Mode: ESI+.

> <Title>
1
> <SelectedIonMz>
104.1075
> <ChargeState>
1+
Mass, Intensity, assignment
104.1075, 999, C5H14NO+ precursor
60.0817, 319, C3H10N+ protonated trimethylamine
58.0660, 31, C3H8N+ dimethyliminium
59.0738, 13, 
87.0447, 12, 
$$$$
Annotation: [M]+ of C5H14NO: Choline, C[N+](C)(C)CCO. Likely class: Organonitrogen compounds. Energy setting: 27.5.
Structure candidates for C5H14NO [M]+, most likely first: Choline, C[N+](C)(C)CCO 93%; something else 7%

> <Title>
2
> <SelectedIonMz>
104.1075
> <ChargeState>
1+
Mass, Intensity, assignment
104.1075, 999, C5H14NO+ precursor
60.0817, 344, C3H10N+ protonated trimethylamine
58.0660, 32, C3H8N+ dimethyliminium
87.0447, 23, 
68.0504, 13, 
$$$$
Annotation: [M]+ of C5H14NO: Choline, C[N+](C)(C)CCO. Likely class: Organonitrogen compounds. Energy setting: 27.5.
Structure candidates for C5H14NO [M]+, most likely first: Choline, C[N+](C)(C)CCO 92%; something else 8%

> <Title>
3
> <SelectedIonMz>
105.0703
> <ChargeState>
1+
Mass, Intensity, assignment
105.0704, 999, C8H9+ precursor
79.0550, 361, C6H7+ loss of C2H2
103.0548, 216, 
95.0498, 99, 
53.0395, 93, C4H5+ loss of C4H4
87.0083, 39, 
77.0392, 18, C6H5+ loss of C2H4
60.9586, 14, 
51.0238, 12, 
$$$$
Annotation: The ion is C8H9+. Energy setting: 27.5.

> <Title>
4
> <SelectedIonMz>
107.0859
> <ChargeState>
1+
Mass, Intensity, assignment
91.0548, 999, C7H7+ loss of CH4
107.0859, 570, C8H11+ precursor
105.0703, 338, 
79.0550, 139, C6H7+ loss of C2H4
65.0394, 109, C5H5+ loss of C3H6
$$$$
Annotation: The ion is C8H11+. Energy setting: 27.5.
Structure candidates for C8H12O [M+H-H2O]+, most likely first: 2,5-dimethylcyclohexa-2,4-dien-1-ol, CC1=CC=C(C)C(O)C1 7%; 1,5-dimethylcyclohexa-2,4-dien-1-ol, CC1=CC=CC(C)(O)C1 6%; 1,4-dimethylcyclohexa-2,4-dien-1-ol, CC1=CCC(C)(O)C=C1 5%; something else 82%

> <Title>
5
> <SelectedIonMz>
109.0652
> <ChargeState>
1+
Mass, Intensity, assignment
109.0652, 999, C7H9O+ precursor
81.0706, 321, C6H9+ loss of CO
79.0549, 286, C6H7+ loss of CH2O
67.0551, 228, C5H7+ loss of C2H2O
91.0549, 104, C7H7+ loss of H2O
53.0395, 69, C4H5+ loss of C3H4O
81.0343, 67, C5H5O+ loss of C2H4
55.0187, 40, C3H3O+ loss of C4H6
87.0048, 33, 
65.0396, 31, C5H5+ loss of C2H4O
55.0551, 21, C4H7+ loss of C3H2O
94.0418, 17, 
69.0705, 15, 
86.0071, 13, 
$$$$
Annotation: C7H9O+; most likely C7H8O as [M+H]+. No structure assigned. Energy setting: 27.5.

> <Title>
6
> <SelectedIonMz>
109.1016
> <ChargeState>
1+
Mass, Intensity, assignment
67.0551, 999, C5H7+ loss of C3H6
109.1016, 660, C8H13+ precursor
81.0706, 415, C6H9+ loss of C2H4
81.0342, 252, 
79.0550, 193, C6H7+ loss of C2H6
53.0395, 142, C4H5+ loss of C4H8
55.0551, 106, C4H7+ loss of C4H6
69.0707, 55, C5H9+ loss of C3H4
87.0048, 48, 
107.0862, 48, 
65.0395, 46, C5H5+ loss of C3H8
86.0072, 32, 
91.0549, 32, 
$$$$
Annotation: The ion is C8H13+. Energy setting: 27.5.

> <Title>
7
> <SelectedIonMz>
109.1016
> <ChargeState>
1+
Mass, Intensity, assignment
67.0551, 999, C5H7+ loss of C3H6
109.1016, 714, C8H13+ precursor
81.0706, 333, C6H9+ loss of C2H4
81.0343, 111, 
55.0551, 89, C4H7+ loss of C4H6
79.0550, 83, C6H7+ loss of C2H6
53.0395, 60, C4H5+ loss of C4H8
69.0707, 59, C5H9+ loss of C3H4
107.0862, 36, 
65.0395, 34, 
87.0045, 34, 
$$$$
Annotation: The ion is C8H13+. Energy setting: 27.5.

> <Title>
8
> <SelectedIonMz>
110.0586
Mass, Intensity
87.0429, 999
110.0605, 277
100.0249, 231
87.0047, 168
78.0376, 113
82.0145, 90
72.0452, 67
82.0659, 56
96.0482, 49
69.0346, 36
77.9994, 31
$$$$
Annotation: Unassigned. Energy setting: 27.5.

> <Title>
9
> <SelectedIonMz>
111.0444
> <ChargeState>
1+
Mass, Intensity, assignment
111.0444, 999, C6H7O2+ precursor
55.0551, 332, C4H7+ loss of C2O2
83.0498, 252, C5H7O+ loss of CO
65.0394, 24, C5H5+ loss of CH2O2
53.0395, 20, C4H5+ loss of C2H2O2
55.0186, 13, 
$$$$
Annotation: The ion is C6H7O2+. Energy setting: 27.5.

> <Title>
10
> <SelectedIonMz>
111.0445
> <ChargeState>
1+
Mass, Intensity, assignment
111.0445, 999, C6H7O2+ precursor
55.0551, 325, C4H7+ loss of C2O2
83.0498, 241, C5H7O+ loss of CO
65.0394, 28, C5H5+ loss of CH2O2
69.9309, 22, 
88.0049, 15, 
53.0395, 12, 
55.0187, 12, 
$$$$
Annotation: C6H7O2+; most likely C6H6O2 as [M+H]+. No structure assigned. Energy setting: 27.5.
Structure candidates for C6H6O2 [M+H]+, most likely first: 2-Furanacetaldehyde, O=CCc1ccco1 39%; Hydroquinone, Oc1ccc(O)cc1 5%; Resorcinol, Oc1cccc(O)c1 4%; 2-(furan-3-yl)acetaldehyde, O=CCc1ccoc1 3%; something else 49%

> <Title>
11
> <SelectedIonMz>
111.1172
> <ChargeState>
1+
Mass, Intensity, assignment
69.0707, 999, C5H9+ loss of C3H6
55.0551, 341, C4H7+ loss of C4H8
$$$$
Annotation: The ion is C8H15+. Energy setting: 27.5.

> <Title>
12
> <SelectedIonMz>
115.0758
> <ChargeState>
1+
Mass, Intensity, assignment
69.0707, 999, C5H9+ loss of CH2O2
97.0654, 584, C6H9O+ loss of H2O
73.0656, 199, C4H9O+ loss of C2H2O
79.0550, 170, C6H7+ loss of 2 H2O
87.0447, 120, C4H7O2+ loss of C2H4
59.0500, 118, C3H7O+ loss of C3H4O
115.0758, 108, C6H11O2+ precursor
57.0345, 91, C3H5O+ loss of C3H6O
55.0188, 68, C3H3O+ loss of C3H8O
55.0552, 65, C4H7+ loss of C2H4O2
67.0551, 59, C5H7+ loss of CH4O2
69.0343, 48, C4H5O+ loss of C2H6O
70.0659, 34, 
$$$$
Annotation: C6H11O2+; most likely C6H10O2 as [M+H]+. No structure assigned. Likely class: Lactones. Energy setting: 27.5.

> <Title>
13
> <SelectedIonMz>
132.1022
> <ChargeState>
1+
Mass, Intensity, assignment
86.0971, 999, C5H12N+ loss of CH2O2
69.0707, 196, C5H9+ loss of CH5NO2
$$$$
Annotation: C6H14NO2+; most likely C6H13NO2 as [M+H]+. No structure assigned. Likely class: Carboxylic acids and derivatives. Energy setting: 27.5.
Structure candidates for C6H13NO2 [M+H]+, most likely first: Isoleucine, CCC(C)C(N)C(=O)O 30%; Norleucine, CCCCC(N)C(=O)O 6%; something else 64%

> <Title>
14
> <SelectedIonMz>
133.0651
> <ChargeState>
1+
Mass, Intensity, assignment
133.0650, 999, C9H9O+ precursor
105.0704, 837, C8H9+ loss of CO
79.0550, 116, C6H7+ loss of C3H2O
103.0548, 68, C8H7+ loss of CH2O
56.9657, 45, 
115.0547, 39, C9H7+ loss of H2O
55.0187, 35, C3H3O+ loss of C6H6
91.0548, 29, 
53.0395, 28, 
$$$$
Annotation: C9H9O+; most likely C9H8O as [M+H]+. No structure assigned. Energy setting: 27.5.
Structure candidates for C9H8O [M+H]+, most likely first: 6-methyl-1-benzofuran, Cc1ccc2ccoc2c1 4%; 4-Methylbenzofuran, Cc1cccc2occc12 3%; 5-methyl-1-benzofuran, Cc1ccc2occc2c1 3%; something else 90%

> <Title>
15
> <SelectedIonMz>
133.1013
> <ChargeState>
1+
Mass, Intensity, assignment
133.1014, 999, C10H13+ precursor
105.0704, 394, C8H9+ loss of C2H4
91.0549, 139, C7H7+ loss of C3H6
118.0781, 60, C9H10+•
131.0856, 56, 
117.0703, 52, C9H9+ loss of CH4
79.0551, 44, C6H7+ loss of C4H6
93.0704, 44, C7H9+ loss of C3H4
115.0545, 40, 
103.0550, 21, C8H7+ loss of C2H6
55.0550, 14, 
$$$$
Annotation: The ion is C10H13+. Energy setting: 27.5.

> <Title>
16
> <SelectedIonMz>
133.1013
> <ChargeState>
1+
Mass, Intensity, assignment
133.1014, 999, C10H13+ precursor
105.0704, 376, C8H9+ loss of C2H4
91.0548, 126, C7H7+ loss of C3H6
131.0858, 52, 
118.0781, 50, C9H10+•
117.0701, 47, C9H9+ loss of CH4
93.0704, 41, C7H9+ loss of C3H4
115.0545, 39, 
79.0550, 34, C6H7+ loss of C4H6
103.0546, 19, C8H7+ loss of C2H6
55.0551, 15, 
$$$$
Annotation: The ion is C10H13+. Energy setting: 27.5.

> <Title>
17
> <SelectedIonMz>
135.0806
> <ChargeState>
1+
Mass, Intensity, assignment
91.0548, 999, C7H7+ loss of C2H4O
107.0860, 746, C8H11+ loss of CO
135.0806, 663, C9H11O+ precursor
79.0550, 578, C6H7+ loss of C3H4O
105.0703, 328, C8H9+ loss of CH2O
115.0546, 308, 
117.0702, 296, C9H9+ loss of H2O
69.0343, 183, C4H5O+ loss of C5H6
93.0705, 182, C7H9+ loss of C2H2O
55.0188, 168, C3H3O+ loss of C6H8
109.0652, 124, C7H9O+ loss of C2H2
119.0607, 103, 
65.0394, 93, C5H5+ loss of C4H6O
95.0499, 79, C6H7O+ loss of C3H4
$$$$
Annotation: The ion is C9H11O+. Energy setting: 27.5.

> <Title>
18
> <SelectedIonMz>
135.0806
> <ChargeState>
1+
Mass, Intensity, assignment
91.0548, 999, C7H7+ loss of C2H4O
107.0859, 789, C8H11+ loss of CO
79.0550, 743, C6H7+ loss of C3H4O
135.0806, 719, C9H11O+ precursor
93.0704, 371, C7H9+ loss of C2H2O
105.0703, 369, C8H9+ loss of CH2O
117.0703, 277, C9H9+ loss of H2O
115.0544, 224, 
69.0343, 147, C4H5O+ loss of C5H6
55.0187, 133, C3H3O+ loss of C6H8
109.0651, 116, C7H9O+ loss of C2H2
119.0607, 112, 
65.0394, 106, C5H5+ loss of C4H6O
67.0550, 83, C5H7+ loss of C4H4O
$$$$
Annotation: The ion is C9H11O+. Energy setting: 27.5.

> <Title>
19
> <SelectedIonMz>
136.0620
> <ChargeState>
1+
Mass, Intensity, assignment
136.0620, 999, C5H6N5+ precursor
119.0356, 79, C5H3N4+ loss of NH3
94.0407, 25, C4H4N3+ loss of CH2N2
91.0548, 9, 
$$$$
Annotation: The ion is C5H6N5+. Energy setting: 27.5.

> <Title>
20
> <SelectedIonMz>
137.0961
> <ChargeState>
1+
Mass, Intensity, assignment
137.0962, 999, C9H13O+ precursor
122.0729, 653, C8H10O+•
109.1016, 271, C8H13+ loss of CO
67.0551, 192, C5H7+ loss of C4H6O
119.0859, 127, C9H11+ loss of H2O
107.0496, 108, C7H7O+ loss of C2H6
91.0549, 102, C7H7+ loss of C2H6O
122.0366, 88, 
81.0706, 81, C6H9+ loss of C3H4O
95.0862, 64, C7H11+ loss of C2H2O
121.0651, 51, C8H9O+ loss of CH4
94.0419, 49, 
135.0807, 37, 
93.0701, 31, C7H9+ loss of C2H4O
$$$$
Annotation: The ion is C9H13O+. Energy setting: 27.5.

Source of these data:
Study organism: Calystegia hederacea
MS platform: Q Exactive
Study: Reference metabolome of Calystegia hederacea, several tissues, redundant spectra removed
